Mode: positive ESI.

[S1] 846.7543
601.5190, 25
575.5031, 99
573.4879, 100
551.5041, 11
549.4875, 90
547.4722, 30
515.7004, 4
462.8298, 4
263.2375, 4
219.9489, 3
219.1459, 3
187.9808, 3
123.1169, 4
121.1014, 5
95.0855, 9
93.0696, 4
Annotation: Lipid: TG 50:3 (C53H96O6, [M+NH4]+). tR 15.9 min.
Peaks:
- m/z 601.5190 C39H69O4+
- m/z 575.5031 C37H67O4+
- m/z 573.4879 C37H65O4+
- m/z 551.5041 C35H67O4+
- m/z 549.4875 C35H65O4+
- m/z 547.4722 C35H63O4+
- m/z 263.2375 C18H31O+
- m/z 121.1014 C9H13+
- m/z 95.0855 C7H11+

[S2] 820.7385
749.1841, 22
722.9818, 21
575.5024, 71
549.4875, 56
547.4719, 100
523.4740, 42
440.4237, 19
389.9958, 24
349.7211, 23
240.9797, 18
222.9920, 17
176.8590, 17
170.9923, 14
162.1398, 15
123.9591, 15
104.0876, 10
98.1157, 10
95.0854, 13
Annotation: triacylglycerol; TG 48:2; C51H94O6; [M+NH4]+. tR 16.0 min.
Peaks:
- m/z 575.5024 C37H67O4+
- m/z 549.4875 C35H65O4+
- m/z 547.4719 C35H63O4+
- m/z 440.4237 C31H54N+
- m/z 162.1398 C12H18+•
- m/z 95.0854 C7H11+

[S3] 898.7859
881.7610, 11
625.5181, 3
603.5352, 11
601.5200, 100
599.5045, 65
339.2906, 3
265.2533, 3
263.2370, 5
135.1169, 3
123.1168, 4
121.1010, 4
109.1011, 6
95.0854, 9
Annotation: Level 3: TG 54:5 | C57H100O6 | [M+NH4]+. tR 16.0 min.
Peaks:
- m/z 881.7610 C57H101O6+ (loss of NH3)
- m/z 603.5352 C39H71O4+
- m/z 601.5200 C39H69O4+
- m/z 599.5045 C39H67O4+
- m/z 263.2370 C18H31O+
- m/z 121.1010 C9H13+
- m/z 109.1011 C8H13+
- m/z 95.0854 C7H11+

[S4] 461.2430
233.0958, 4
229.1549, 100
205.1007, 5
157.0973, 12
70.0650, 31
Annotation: The ion is C20H37N4O6S+. Likely class: Carboxylic acids and derivatives. tR 16.0 min.
Peaks:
- m/z 229.1549 C11H21N2O3+
- m/z 157.0973 C7H13N2O2+
- m/z 70.0650 C4H8N+

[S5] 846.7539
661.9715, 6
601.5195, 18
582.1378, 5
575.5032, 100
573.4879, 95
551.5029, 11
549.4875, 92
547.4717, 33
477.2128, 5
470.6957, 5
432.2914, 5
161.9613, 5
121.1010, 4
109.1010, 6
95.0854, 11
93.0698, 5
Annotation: Lipid: TG 50:3 (C53H96O6, [M+NH4]+). Sum composition; the individual chains are not resolved. tR 16.0 min.
Peaks:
- m/z 601.5195 C39H69O4+
- m/z 575.5032 C37H67O4+
- m/z 573.4879 C37H65O4+
- m/z 551.5029 C35H67O4+
- m/z 549.4875 C35H65O4+
- m/z 547.4717 C35H63O4+
- m/z 121.1010 C9H13+
- m/z 109.1010 C8H13+
- m/z 95.0854 C7H11+
- m/z 93.0698 C7H9+

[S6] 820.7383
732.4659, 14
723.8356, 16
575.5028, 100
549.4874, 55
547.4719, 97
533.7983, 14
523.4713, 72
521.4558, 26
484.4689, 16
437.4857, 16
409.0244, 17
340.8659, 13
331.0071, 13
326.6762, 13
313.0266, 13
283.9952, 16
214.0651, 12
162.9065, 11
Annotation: Lipid: TG 48:2 (C51H94O6, [M+NH4]+). tR 16.0 min.
Peaks:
- m/z 575.5028 C37H67O4+
- m/z 549.4874 C35H65O4+
- m/z 547.4719 C35H63O4+
- m/z 523.4713 C33H63O4+
- m/z 521.4558 C33H61O4+

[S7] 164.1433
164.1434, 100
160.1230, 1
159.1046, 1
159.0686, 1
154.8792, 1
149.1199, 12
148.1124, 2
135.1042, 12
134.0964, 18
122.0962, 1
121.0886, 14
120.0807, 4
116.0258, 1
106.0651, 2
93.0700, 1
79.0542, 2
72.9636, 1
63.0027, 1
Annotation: C11H18N+; most likely C11H17N as [M+H]+. No structure assigned. Likely class: Pyridines and derivatives. tR 16.0 min.
Peaks:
- m/z 164.1434 C11H18N+ (precursor)
- m/z 149.1199 C10H15N+•
- m/z 148.1124 C10H14N+ (loss of CH4)
- m/z 135.1042 C9H13N+•
- m/z 134.0964 C9H12N+ (loss of C2H6)
- m/z 122.0962 C8H12N+ (loss of C3H6)
- m/z 121.0886 C8H11N+•
- m/z 120.0807 C8H10N+ (loss of C3H8)
- m/z 106.0651 C7H8N+ (loss of C4H10)
- m/z 93.0700 C7H9+ (loss of C4H9N)
- m/z 79.0542 C6H7+ (loss of C5H11N)

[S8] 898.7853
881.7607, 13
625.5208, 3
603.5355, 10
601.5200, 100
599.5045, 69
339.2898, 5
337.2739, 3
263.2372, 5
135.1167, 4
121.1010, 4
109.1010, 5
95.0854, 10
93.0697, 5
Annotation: Level 3: TG 54:5 | C57H100O6 | [M+NH4]+. Only the total of carbons and double bonds is known. tR 16.0 min.
Peaks:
- m/z 881.7607 C57H101O6+ (loss of NH3)
- m/z 603.5355 C39H71O4+
- m/z 601.5200 C39H69O4+
- m/z 599.5045 C39H67O4+
- m/z 339.2898 C21H39O3+
- m/z 263.2372 C18H31O+
- m/z 121.1010 C9H13+
- m/z 109.1010 C8H13+
- m/z 95.0854 C7H11+
- m/z 93.0697 C7H9+

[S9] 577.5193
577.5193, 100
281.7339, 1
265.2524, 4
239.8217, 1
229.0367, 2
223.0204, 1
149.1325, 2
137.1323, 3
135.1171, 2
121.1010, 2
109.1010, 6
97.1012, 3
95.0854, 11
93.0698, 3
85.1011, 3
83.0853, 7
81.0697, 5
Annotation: The ion is C37H69O4+. Likely class: Glycerolipids. tR 16.0 min.
Peaks:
- m/z 577.5193 C37H69O4+ (precursor)
- m/z 265.2524 C18H33O+
- m/z 149.1325 C11H17+
- m/z 137.1323 C10H17+
- m/z 135.1171 C10H15+
- m/z 121.1010 C9H13+
- m/z 109.1010 C8H13+
- m/z 97.1012 C7H13+
- m/z 95.0854 C7H11+
- m/z 93.0698 C7H9+
- m/z 85.1011 C6H13+
- m/z 83.0853 C6H11+
- m/z 81.0697 C6H9+

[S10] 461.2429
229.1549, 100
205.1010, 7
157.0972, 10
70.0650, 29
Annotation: The ion is C20H37N4O6S+. Likely class: Carboxylic acids and derivatives. tR 16.1 min.
Peaks:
- m/z 229.1549 C11H21N2O3+
- m/z 157.0972 C7H13N2O2+
- m/z 70.0650 C4H8N+

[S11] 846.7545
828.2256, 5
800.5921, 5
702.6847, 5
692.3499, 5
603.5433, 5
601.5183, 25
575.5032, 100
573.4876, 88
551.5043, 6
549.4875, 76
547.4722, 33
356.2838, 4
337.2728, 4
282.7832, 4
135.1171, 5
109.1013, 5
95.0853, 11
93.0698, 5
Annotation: [M+NH4]+ of TG 50:3, C53H96O6 (rule-based lipid annotation). Only the total of carbons and double bonds is known. tR 16.1 min.
Peaks:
- m/z 601.5183 C39H69O4+
- m/z 575.5032 C37H67O4+
- m/z 573.4876 C37H65O4+
- m/z 551.5043 C35H67O4+
- m/z 549.4875 C35H65O4+
- m/z 547.4722 C35H63O4+
- m/z 337.2728 C21H37O3+
- m/z 135.1171 C10H15+
- m/z 109.1013 C8H13+
- m/z 95.0853 C7H11+
- m/z 93.0698 C7H9+

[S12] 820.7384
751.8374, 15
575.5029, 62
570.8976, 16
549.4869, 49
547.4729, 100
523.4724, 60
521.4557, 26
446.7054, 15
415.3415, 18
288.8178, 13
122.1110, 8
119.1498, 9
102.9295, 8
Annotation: triacylglycerol; TG 48:2; C51H94O6; [M+NH4]+. tR 16.1 min.
Peaks:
- m/z 575.5029 C37H67O4+
- m/z 549.4869 C35H65O4+
- m/z 547.4729 C35H63O4+
- m/z 523.4724 C33H63O4+
- m/z 521.4557 C33H61O4+
- m/z 415.3415 C24H47O5+

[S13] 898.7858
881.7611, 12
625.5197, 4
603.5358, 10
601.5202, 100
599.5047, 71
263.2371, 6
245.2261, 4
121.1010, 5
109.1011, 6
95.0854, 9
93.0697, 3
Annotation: Level 3: TG 54:5 | C57H100O6 | [M+NH4]+. Only the total of carbons and double bonds is known. tR 16.1 min.
Peaks:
- m/z 881.7611 C57H101O6+ (loss of NH3)
- m/z 603.5358 C39H71O4+
- m/z 601.5202 C39H69O4+
- m/z 599.5047 C39H67O4+
- m/z 263.2371 C18H31O+
- m/z 121.1010 C9H13+
- m/z 109.1011 C8H13+
- m/z 95.0854 C7H11+

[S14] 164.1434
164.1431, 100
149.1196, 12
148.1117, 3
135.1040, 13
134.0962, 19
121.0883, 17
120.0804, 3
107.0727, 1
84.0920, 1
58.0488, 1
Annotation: C11H18N+; most likely C11H17N as [M+H]+. No structure assigned. Likely class: Pyridines and derivatives. tR 16.1 min.
Peaks:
- m/z 164.1431 C11H18N+ (precursor)
- m/z 149.1196 C10H15N+•
- m/z 148.1117 C10H14N+ (loss of CH4)
- m/z 135.1040 C9H13N+•
- m/z 134.0962 C9H12N+ (loss of C2H6)
- m/z 121.0883 C8H11N+•
- m/z 120.0804 C8H10N+ (loss of C3H8)

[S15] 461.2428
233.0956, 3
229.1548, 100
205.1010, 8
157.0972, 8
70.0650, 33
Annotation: The ion is C20H37N4O6S+. Likely class: Carboxylic acids and derivatives. tR 16.1 min.
Peaks:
- m/z 229.1548 C11H21N2O3+
- m/z 157.0972 C7H13N2O2+
- m/z 70.0650 C4H8N+

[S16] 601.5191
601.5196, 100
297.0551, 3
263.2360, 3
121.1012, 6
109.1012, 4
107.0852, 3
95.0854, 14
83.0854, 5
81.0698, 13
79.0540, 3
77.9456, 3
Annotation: The ion is C39H69O4+. Likely class: Glycerolipids. tR 16.1 min.
Peaks:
- m/z 601.5196 C39H69O4+ (precursor)
- m/z 263.2360 C18H31O+
- m/z 121.1012 C9H13+
- m/z 109.1012 C8H13+
- m/z 107.0852 C8H11+
- m/z 95.0854 C7H11+
- m/z 83.0854 C6H11+
- m/z 81.0698 C6H9+
- m/z 79.0540 C6H7+

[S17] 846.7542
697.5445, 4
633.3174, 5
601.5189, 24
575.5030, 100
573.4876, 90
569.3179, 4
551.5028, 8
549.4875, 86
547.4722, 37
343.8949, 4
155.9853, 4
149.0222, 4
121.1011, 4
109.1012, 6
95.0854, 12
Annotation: triacylglycerol; TG 50:3; C53H96O6; [M+NH4]+. tR 16.1 min.
Peaks:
- m/z 601.5189 C39H69O4+
- m/z 575.5030 C37H67O4+
- m/z 573.4876 C37H65O4+
- m/z 551.5028 C35H67O4+
- m/z 549.4875 C35H65O4+
- m/z 547.4722 C35H63O4+
- m/z 109.1012 C8H13+
- m/z 95.0854 C7H11+

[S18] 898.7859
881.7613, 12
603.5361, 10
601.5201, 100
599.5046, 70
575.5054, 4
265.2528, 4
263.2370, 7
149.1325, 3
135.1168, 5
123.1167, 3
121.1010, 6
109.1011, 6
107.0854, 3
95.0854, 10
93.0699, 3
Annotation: Lipid: TG 54:5 (C57H100O6, [M+NH4]+). tR 16.1 min.
Peaks:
- m/z 601.5201 C39H69O4+
- m/z 599.5046 C39H67O4+
- m/z 263.2370 C18H31O+
- m/z 135.1168 C10H15+
- m/z 121.1010 C9H13+
- m/z 109.1011 C8H13+
- m/z 95.0854 C7H11+

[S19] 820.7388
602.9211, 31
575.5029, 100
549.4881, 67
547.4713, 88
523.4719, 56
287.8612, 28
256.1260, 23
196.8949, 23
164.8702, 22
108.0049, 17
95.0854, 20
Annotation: [M+NH4]+ of TG 48:2, C51H94O6 (rule-based lipid annotation). tR 16.1 min.
Peaks:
- m/z 575.5029 C37H67O4+
- m/z 549.4881 C35H65O4+
- m/z 547.4713 C35H63O4+
- m/z 523.4719 C33H63O4+
- m/z 95.0854 C7H11+

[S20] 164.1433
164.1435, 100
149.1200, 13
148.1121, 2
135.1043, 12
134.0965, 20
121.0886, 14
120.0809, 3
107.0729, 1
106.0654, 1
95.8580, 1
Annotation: C11H18N+; most likely C11H17N as [M+H]+. No structure assigned. Likely class: Pyridines and derivatives. tR 16.2 min.
Peaks:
- m/z 164.1435 C11H18N+ (precursor)
- m/z 149.1200 C10H15N+•
- m/z 148.1121 C10H14N+ (loss of CH4)
- m/z 135.1043 C9H13N+•
- m/z 134.0965 C9H12N+ (loss of C2H6)
- m/z 121.0886 C8H11N+•
- m/z 120.0809 C8H10N+ (loss of C3H8)
- m/z 106.0654 C7H8N+ (loss of C4H10)

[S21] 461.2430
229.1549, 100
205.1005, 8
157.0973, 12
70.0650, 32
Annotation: The ion is C20H37N4O6S+. Likely class: Carboxylic acids and derivatives. tR 16.2 min.
Peaks:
- m/z 229.1549 C11H21N2O3+
- m/z 157.0973 C7H13N2O2+
- m/z 70.0650 C4H8N+

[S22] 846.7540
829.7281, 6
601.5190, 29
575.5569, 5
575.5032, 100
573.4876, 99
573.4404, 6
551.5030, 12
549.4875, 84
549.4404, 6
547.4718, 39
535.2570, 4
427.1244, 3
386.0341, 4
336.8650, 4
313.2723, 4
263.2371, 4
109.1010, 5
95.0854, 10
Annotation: Lipid: TG 50:3 (C53H96O6, [M+NH4]+). tR 16.2 min.
Peaks:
- m/z 829.7281 C53H97O6+ (loss of NH3)
- m/z 601.5190 C39H69O4+
- m/z 575.5032 C37H67O4+
- m/z 573.4876 C37H65O4+
- m/z 551.5030 C35H67O4+
- m/z 549.4875 C35H65O4+
- m/z 547.4718 C35H63O4+
- m/z 109.1010 C8H13+
- m/z 95.0854 C7H11+

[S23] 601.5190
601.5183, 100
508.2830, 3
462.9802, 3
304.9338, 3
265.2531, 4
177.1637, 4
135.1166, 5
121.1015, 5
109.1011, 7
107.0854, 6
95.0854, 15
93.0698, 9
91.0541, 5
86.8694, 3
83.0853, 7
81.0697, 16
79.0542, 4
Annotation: The ion is C39H69O4+. Likely class: Glycerolipids. tR 16.2 min.
Peaks:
- m/z 601.5183 C39H69O4+ (precursor)
- m/z 265.2531 C18H33O+
- m/z 177.1637 C13H21+
- m/z 135.1166 C10H15+
- m/z 121.1015 C9H13+
- m/z 109.1011 C8H13+
- m/z 107.0854 C8H11+
- m/z 95.0854 C7H11+
- m/z 93.0698 C7H9+
- m/z 91.0541 C7H7+
- m/z 83.0853 C6H11+
- m/z 81.0697 C6H9+
- m/z 79.0542 C6H7+

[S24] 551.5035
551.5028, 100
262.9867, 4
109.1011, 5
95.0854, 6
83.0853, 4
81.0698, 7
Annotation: The ion is C35H67O4+. Likely class: Glycerolipids. tR 16.2 min.
Peaks:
- m/z 551.5028 C35H67O4+ (precursor)
- m/z 109.1011 C8H13+
- m/z 95.0854 C7H11+
- m/z 83.0853 C6H11+
- m/z 81.0698 C6H9+

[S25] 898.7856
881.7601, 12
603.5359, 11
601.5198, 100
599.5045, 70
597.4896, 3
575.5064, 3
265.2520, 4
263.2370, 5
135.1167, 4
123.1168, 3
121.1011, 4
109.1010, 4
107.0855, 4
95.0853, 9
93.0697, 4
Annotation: [M+NH4]+ of TG 54:5, C57H100O6 (rule-based lipid annotation). tR 16.2 min.
Peaks:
- m/z 881.7601 C57H101O6+ (loss of NH3)
- m/z 603.5359 C39H71O4+
- m/z 601.5198 C39H69O4+
- m/z 599.5045 C39H67O4+
- m/z 263.2370 C18H31O+
- m/z 109.1010 C8H13+
- m/z 95.0853 C7H11+

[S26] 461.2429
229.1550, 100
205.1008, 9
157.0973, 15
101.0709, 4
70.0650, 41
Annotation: The ion is C20H37N4O6S+. Likely class: Carboxylic acids and derivatives. tR 16.2 min.
Peaks:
- m/z 229.1550 C11H21N2O3+
- m/z 157.0973 C7H13N2O2+
- m/z 101.0709 C4H9N2O+
- m/z 70.0650 C4H8N+

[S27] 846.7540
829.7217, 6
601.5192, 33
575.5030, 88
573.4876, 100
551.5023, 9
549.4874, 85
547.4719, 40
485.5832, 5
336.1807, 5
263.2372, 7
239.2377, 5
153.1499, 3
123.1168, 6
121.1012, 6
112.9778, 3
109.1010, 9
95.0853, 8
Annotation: Lipid: TG 50:3 (C53H96O6, [M+NH4]+). tR 16.2 min.
Peaks:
- m/z 601.5192 C39H69O4+
- m/z 575.5030 C37H67O4+
- m/z 573.4876 C37H65O4+
- m/z 551.5023 C35H67O4+
- m/z 549.4874 C35H65O4+
- m/z 547.4719 C35H63O4+
- m/z 336.1807 C18H26NO5+
- m/z 263.2372 C18H31O+
- m/z 239.2377 C16H31O+
- m/z 123.1168 C9H15+
- m/z 121.1012 C9H13+
- m/z 109.1010 C8H13+
- m/z 95.0853 C7H11+

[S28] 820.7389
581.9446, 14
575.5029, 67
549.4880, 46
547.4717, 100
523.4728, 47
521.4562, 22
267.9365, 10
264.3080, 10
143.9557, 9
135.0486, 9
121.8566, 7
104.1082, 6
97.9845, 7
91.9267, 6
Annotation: triacylglycerol; TG 48:2; C51H94O6; [M+NH4]+. tR 16.2 min.
Peaks:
- m/z 575.5029 C37H67O4+
- m/z 549.4880 C35H65O4+
- m/z 547.4717 C35H63O4+
- m/z 523.4728 C33H63O4+
- m/z 521.4562 C33H61O4+

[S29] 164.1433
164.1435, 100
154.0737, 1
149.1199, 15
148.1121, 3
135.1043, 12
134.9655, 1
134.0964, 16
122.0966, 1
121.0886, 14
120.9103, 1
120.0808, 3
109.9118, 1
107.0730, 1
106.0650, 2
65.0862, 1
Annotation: C11H18N+; most likely C11H17N as [M+H]+. No structure assigned. Likely class: Pyridines and derivatives. tR 16.2 min.
Peaks:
- m/z 164.1435 C11H18N+ (precursor)
- m/z 149.1199 C10H15N+•
- m/z 148.1121 C10H14N+ (loss of CH4)
- m/z 135.1043 C9H13N+•
- m/z 134.0964 C9H12N+ (loss of C2H6)
- m/z 122.0966 C8H12N+ (loss of C3H6)
- m/z 121.0886 C8H11N+•
- m/z 120.0808 C8H10N+ (loss of C3H8)
- m/z 106.0650 C7H8N+ (loss of C4H10)

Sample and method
Organism: Bifidobacterium longum
Instrument: Orbitrap Fusion Lumos
Preparation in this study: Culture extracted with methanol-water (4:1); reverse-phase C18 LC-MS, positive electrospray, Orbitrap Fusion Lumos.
Material: culture
Extract: methanol-water (4:1)
Treatment: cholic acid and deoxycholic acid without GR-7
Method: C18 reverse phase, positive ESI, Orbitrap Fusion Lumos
Time: 8 hours
Title: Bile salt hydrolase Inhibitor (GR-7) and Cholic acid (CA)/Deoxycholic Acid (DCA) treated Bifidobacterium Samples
